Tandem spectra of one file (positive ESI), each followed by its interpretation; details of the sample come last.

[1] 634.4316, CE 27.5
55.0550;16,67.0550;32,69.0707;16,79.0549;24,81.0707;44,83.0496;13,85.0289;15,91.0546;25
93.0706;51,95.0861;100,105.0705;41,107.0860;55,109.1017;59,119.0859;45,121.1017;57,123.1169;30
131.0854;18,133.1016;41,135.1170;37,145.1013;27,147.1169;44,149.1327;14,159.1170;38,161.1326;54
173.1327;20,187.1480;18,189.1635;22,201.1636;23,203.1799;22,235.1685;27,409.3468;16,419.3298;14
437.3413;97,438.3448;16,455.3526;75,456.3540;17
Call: Fragments: 109.1017 C8H13+, 95.0861 C7H11+. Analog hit: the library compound | C=C(C)C1CCC2(C(=O)OCC(N)(CO)CO)CCC3(C)C(CCC4C5(C)CCC(OC(C)=O)C(C)(C)C5CCC43C)C12 | [M+H]+ | delta +31.9898 | +O2. Ion C36H60NO8+, neutral C36H59NO8. Most simply two more oxygens, position undetermined. Treat the relationship as a lead only. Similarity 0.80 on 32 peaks.

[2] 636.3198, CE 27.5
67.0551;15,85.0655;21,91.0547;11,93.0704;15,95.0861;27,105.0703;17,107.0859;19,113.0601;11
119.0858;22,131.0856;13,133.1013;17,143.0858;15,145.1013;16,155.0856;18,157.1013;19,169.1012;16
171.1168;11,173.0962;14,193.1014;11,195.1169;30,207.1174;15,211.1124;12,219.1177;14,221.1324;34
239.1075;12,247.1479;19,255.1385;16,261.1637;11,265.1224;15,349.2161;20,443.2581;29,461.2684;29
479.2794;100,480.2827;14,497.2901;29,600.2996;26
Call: Fragments: 479.2794 C30H39O5+, 221.1324 C17H17+, 195.1169 C15H15+. Ion C33H50NO9S+, likely [M+H]+ of C33H49NO9S; structure open. Estimated probability 0.92.

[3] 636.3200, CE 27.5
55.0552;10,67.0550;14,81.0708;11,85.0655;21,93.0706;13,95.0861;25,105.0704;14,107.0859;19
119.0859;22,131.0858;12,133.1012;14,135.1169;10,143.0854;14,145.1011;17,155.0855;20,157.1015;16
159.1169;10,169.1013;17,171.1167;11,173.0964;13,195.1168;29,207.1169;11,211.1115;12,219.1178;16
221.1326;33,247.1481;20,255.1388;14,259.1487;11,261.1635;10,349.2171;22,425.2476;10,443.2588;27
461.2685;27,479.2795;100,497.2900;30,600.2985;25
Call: Main product ions: 497.2900 C30H41O6+, 479.2795 C30H39O5+, 461.2685 C30H37O4+, 443.2588 C30H35O3+, 221.1326 C17H17+, 195.1168 C15H15+. Ion C33H50NO9S+, likely [M+H]+ of C33H49NO9S; structure open. Estimated probability 0.92.

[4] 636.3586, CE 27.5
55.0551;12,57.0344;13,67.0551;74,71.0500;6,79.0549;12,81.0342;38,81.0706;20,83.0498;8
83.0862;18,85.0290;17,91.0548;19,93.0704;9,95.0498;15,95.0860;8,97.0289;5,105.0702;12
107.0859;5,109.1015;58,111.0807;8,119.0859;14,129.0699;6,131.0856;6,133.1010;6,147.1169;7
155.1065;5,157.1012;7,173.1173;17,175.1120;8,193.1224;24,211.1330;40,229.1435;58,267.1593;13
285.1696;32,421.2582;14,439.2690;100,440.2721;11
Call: Main product ions: 439.2690 C24H39O7+, 109.1015 C8H13+, 67.0551 C5H7+. Ion C30H54NO13+, likely [M+NH4]+ of C30H50O13; structure open. Estimated probability 0.99.

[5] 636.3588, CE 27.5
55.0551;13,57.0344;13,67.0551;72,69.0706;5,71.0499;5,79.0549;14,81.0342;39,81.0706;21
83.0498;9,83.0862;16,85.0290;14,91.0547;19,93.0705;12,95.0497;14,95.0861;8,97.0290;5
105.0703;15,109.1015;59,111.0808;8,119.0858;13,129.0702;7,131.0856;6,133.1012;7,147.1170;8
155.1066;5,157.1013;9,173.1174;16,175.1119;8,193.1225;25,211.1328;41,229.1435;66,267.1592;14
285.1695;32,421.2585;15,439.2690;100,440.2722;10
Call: Peaks explained: 439.2690 C24H39O7+, 229.1435 C12H21O4+, 67.0551 C5H7+. Ion C30H54NO13+, likely [M+NH4]+ of C30H50O13; structure open. Estimated probability 0.99.

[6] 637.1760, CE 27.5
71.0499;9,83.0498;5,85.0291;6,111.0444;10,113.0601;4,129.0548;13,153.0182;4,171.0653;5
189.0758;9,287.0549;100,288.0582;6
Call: Assigned ions: 287.0549 C15H11O6+, 189.0758 C8H13O5+, 129.0548 C6H9O3+, 111.0444 C6H7O2+, 85.0291 C4H5O2+, 71.0499 C4H7O+. Ion formula C29H33O16+; adduct and structure open. Class: Flavonoids. Estimated probability 0.99.

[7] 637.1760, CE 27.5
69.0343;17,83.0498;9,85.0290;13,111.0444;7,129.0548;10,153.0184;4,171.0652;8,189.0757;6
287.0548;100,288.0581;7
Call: Fragments: 287.0548 C15H11O6+, 69.0343 C4H5O+. Ion formula C29H33O16+; adduct and structure open. Class: Flavonoids. Estimated probability 0.99.

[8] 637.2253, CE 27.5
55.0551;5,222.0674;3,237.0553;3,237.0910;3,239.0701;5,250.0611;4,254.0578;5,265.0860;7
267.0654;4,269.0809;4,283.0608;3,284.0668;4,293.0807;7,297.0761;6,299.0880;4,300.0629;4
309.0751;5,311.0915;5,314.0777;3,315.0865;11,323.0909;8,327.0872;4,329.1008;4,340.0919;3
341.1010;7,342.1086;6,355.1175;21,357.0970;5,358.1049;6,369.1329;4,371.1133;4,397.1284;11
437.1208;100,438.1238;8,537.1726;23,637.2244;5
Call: Fragments: 537.1726 C27H30NaO10+, 437.1208 C22H22NaO8+, 397.1284 C22H21O7+, 355.1175 C20H19O6+, 341.1010 C17H18NaO6+, 315.0865 C17H15O6+. Ion C32H38NaO12+, likely [M+Na]+ of C32H38O12; structure open. Class: Tannins. Estimated probability 1.00.

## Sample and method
Organism listed for the study: Schisandra chinensis
Instrument: Q Exactive
Title: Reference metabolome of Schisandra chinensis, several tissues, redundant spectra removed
